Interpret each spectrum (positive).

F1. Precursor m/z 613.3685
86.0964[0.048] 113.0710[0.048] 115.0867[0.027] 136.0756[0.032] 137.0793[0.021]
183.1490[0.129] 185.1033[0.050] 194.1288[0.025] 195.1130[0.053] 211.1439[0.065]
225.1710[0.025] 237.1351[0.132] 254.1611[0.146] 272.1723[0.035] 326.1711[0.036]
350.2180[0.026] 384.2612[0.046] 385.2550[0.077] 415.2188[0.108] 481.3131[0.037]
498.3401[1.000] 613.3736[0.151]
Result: No confident match or formula. Eluted at 220 s.

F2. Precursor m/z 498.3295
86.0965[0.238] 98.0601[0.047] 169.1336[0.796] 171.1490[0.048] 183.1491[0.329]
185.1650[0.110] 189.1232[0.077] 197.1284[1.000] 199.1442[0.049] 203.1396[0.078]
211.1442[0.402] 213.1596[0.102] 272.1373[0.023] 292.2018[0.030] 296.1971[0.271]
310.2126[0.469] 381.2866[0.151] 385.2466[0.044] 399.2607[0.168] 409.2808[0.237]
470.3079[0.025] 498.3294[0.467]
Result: Assigned ions: 310.2126 C16H28N3O3+, 211.1442 C11H19N2O2+, 197.1284 C10H17N2O2+, 169.1336 C9H17N2O+. Likely formula C24H43N5O6 ([M+H]+, ion C24H44N5O6+). Likely class: Polypeptides. Eluted at 225 s.
Structure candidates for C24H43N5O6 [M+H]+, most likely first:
- CC(C)CC(NC(=O)C(NC(=O)C1CCCN1C(=O)C(N)C(C)C)C(C)C)C(=O)NC(C)C(=O)O (in silico) 6%
- CCC(C)C(NC(=O)C(NC(=O)C1CCCN1C(=O)C(N)C(C)C)C(C)C)C(=O)NC(C)C(=O)O (in silico) 4%
- CC(C)CC(NC(=O)C(NC(=O)C1CCCN1)C(C)C)C(=O)NC(C(=O)NC(C)C(=O)O)C(C)C (in silico) 3%
- not listed 87%

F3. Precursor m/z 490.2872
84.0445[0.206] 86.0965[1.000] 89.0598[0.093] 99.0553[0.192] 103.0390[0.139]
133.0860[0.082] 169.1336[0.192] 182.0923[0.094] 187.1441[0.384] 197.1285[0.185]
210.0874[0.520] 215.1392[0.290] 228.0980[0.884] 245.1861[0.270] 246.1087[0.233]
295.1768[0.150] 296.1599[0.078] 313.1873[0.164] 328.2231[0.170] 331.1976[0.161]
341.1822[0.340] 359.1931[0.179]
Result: Likely formula C21H39N5O8 ([M+H]+, ion C21H40N5O8+). Eluted at 226 s.

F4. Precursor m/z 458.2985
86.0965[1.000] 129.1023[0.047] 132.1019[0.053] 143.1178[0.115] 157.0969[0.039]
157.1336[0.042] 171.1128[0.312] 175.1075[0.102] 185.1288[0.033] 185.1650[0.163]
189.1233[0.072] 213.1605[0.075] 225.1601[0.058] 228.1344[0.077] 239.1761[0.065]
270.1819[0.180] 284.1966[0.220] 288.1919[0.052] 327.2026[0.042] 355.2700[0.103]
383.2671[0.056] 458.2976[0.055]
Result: Likely formula C21H39N5O6 ([M+H]+, ion C21H40N5O6+). Eluted at 231 s.

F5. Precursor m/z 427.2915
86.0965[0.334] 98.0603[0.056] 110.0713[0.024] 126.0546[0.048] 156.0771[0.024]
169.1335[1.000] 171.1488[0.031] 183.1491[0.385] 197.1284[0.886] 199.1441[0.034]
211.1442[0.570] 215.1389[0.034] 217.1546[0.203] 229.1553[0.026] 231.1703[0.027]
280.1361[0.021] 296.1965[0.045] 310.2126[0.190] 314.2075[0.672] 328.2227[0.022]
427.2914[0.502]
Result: Likely formula C21H38N4O5 ([M+H]+, ion C21H39N4O5+). Likely class: Polypeptides. Eluted at 232 s.
Structure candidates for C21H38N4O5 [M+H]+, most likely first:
- CCC(C)C(N)C(=O)N1CCCC1C(=O)NC(C(=O)NC(C(=O)O)C(C)C)C(C)C (in silico) 8%
- CC(C)CC(N)C(=O)N1CCCC1C(=O)NC(C(=O)NC(C(=O)O)C(C)C)C(C)C (in silico) 7%
- not listed 85%

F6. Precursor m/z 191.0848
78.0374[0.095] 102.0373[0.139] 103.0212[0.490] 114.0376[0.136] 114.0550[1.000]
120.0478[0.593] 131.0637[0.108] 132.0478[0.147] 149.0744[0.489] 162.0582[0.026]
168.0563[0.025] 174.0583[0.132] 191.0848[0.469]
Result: The ion is C7H15N2O2S+. Likely class: Carboxylic acids and derivatives. Eluted at 234 s.

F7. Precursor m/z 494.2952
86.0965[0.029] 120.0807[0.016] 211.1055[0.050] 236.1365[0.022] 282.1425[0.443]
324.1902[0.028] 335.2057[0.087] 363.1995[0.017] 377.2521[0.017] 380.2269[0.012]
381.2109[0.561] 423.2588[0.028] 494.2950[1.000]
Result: Likely formula C22H41N5O6 ([M+Na]+, ion C22H41N5NaO6+). Likely class: Polypeptides. This ion alone may not settle the call. Eluted at 241 s.

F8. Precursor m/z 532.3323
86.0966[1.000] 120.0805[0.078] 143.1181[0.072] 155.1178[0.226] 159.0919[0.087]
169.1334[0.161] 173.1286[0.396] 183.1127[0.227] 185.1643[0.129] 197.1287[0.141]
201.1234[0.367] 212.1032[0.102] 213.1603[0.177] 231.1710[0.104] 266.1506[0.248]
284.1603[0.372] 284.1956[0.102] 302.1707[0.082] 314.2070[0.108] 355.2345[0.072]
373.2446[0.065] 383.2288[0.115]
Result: Likely formula C24H45N5O8 ([M+H]+, ion C24H46N5O8+). Eluted at 244 s.

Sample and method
Species: Escherichia coli
Instrument: Q Exactive
Preparation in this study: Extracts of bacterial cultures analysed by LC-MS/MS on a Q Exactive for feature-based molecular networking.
Strain: Nissle
Data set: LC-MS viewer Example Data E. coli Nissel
